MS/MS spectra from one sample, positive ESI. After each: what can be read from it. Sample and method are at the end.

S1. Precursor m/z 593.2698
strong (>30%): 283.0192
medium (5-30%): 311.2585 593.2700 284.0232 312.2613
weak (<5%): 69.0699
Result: Likely formula C25H47O12P ([M+Na]+, ion C25H47NaO12P+). Class: Glycerophospholipids. (p = 0.96). Retention 14.6 min.
Fragment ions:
283.0192 C6H13NaO9P+
311.2585 C19H35O3+
593.2700 precursor

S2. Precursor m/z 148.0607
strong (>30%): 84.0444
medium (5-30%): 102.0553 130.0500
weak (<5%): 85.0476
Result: C5H9NO4, seen as [M+H]+; assigned to glutamic acid, NC(CCC(=O)O)C(=O)O. Class: Carboxylic acids and derivatives. (p = 0.94). Retention 1.2 min.
Structure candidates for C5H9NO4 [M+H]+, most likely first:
glutamic acid, NC(CCC(=O)O)C(=O)O (0.94)
something else (0.06)
Fragment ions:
84.0444 C4H6NO+ loss of CH2O2 + H2O
102.0553 C4H8NO2+ loss of CH2O2
130.0500 C5H8NO3+ loss of H2O

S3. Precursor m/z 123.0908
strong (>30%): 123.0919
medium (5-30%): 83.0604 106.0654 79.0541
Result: Likely formula C7H10N2 ([M+H]+, ion C7H11N2+). (p = 0.90). Retention 19.8 min.
Structure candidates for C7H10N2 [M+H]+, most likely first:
3,4-Diaminotoluene, Cc1ccc(N)c(N)c1 (0.07)
2,6-diaminotoluene, Cc1c(N)cccc1N (0.07)
something else (0.86)
Fragment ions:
79.0541 C6H7+ loss of CH4N2
83.0604 C4H7N2+ loss of C3H4
106.0654 C7H8N+ loss of NH3
123.0919 precursor

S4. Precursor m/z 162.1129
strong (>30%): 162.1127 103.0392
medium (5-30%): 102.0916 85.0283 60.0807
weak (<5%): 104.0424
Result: The ion is C7H16NO3+. (p = 1.00). Retention 1.2 min.
Fragment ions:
60.0807 C3H10N+ loss of C4H6O3
85.0283 C4H5O2+ loss of C3H11NO
102.0916 C5H12NO+ loss of C2H4O2
103.0392 C4H7O3+ loss of C3H9N
162.1127 precursor

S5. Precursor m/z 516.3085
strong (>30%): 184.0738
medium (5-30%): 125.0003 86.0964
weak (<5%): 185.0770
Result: Lipid LPC 18:4 (C26H46NO7P, [M+H]+); chains and positions are not fixed. (p = 0.94). Retention 15.3 min.
Fragment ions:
86.0964 C5H12N+
125.0003 C2H6O4P+
184.0738 C5H15NO4P+

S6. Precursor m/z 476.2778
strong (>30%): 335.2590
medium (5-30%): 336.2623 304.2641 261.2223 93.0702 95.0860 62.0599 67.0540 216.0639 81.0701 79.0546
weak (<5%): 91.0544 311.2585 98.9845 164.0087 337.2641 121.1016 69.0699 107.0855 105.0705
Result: Lipid: LPE 18:3 (C23H42NO7P, [M+H]+). Retention 15.1 min.
Fragment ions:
62.0599 C2H8NO+
67.0540 C5H7+
79.0546 C6H7+
81.0701 C6H9+
91.0544 C7H7+
93.0702 C7H9+
95.0860 C7H11+
98.9845 H4O4P+
216.0639 C5H15NO6P+
261.2223 C18H29O+
304.2641 C20H34NO+ loss of C3H9O6P
311.2585 C19H35O3+ loss of C4H8NO4P
335.2590 C21H35O3+ loss of C2H8NO4P

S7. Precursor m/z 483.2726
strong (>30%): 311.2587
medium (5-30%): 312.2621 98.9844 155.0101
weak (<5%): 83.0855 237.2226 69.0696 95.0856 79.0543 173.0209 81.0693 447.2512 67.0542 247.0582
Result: Likely formula C22H43O9P ([M+H]+, ion C22H44O9P+). Class: Glycerophospholipids. (p = 0.96). Retention 16.1 min.
Fragment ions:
98.9844 H4O4P+
155.0101 C3H8O5P+
311.2587 C19H35O3+ loss of C3H9O6P

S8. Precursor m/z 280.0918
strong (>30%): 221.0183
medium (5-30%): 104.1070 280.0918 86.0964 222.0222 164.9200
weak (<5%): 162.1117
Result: C8H20NO6P, seen as [M+Na]+; assigned to Glycero-3-phosphocholine, C[N+](C)(C)CCOP(=O)([O-])OCC(O)CO. Class: Glycerophospholipids. (p = 0.97). Retention 1.3 min.
Structure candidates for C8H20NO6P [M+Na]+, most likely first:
Glycero-3-phosphocholine, C[N+](C)(C)CCOP(=O)([O-])OCC(O)CO (0.97)
something else (0.03)
Fragment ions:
86.0964 C5H12N+ loss of C3H8NaO6P
104.1070 C5H14NO+ choline
221.0183 C5H11NaO6P+ (piece *CCOP(=O)([O-])OCC(O)CO)
280.0918 precursor

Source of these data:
Species: Pseudo-nitzschia multistriata
Instrument: Bruker Daltonics maXis series
Study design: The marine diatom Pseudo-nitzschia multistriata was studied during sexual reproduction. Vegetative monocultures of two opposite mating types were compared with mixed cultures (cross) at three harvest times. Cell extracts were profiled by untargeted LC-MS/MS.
Material: cell pellet endo-metabolites
Medium: artificial sea water
Title: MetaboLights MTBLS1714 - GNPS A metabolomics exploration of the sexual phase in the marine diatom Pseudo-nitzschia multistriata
Tags: GNPS Metabolomics MetaboLights
Accession: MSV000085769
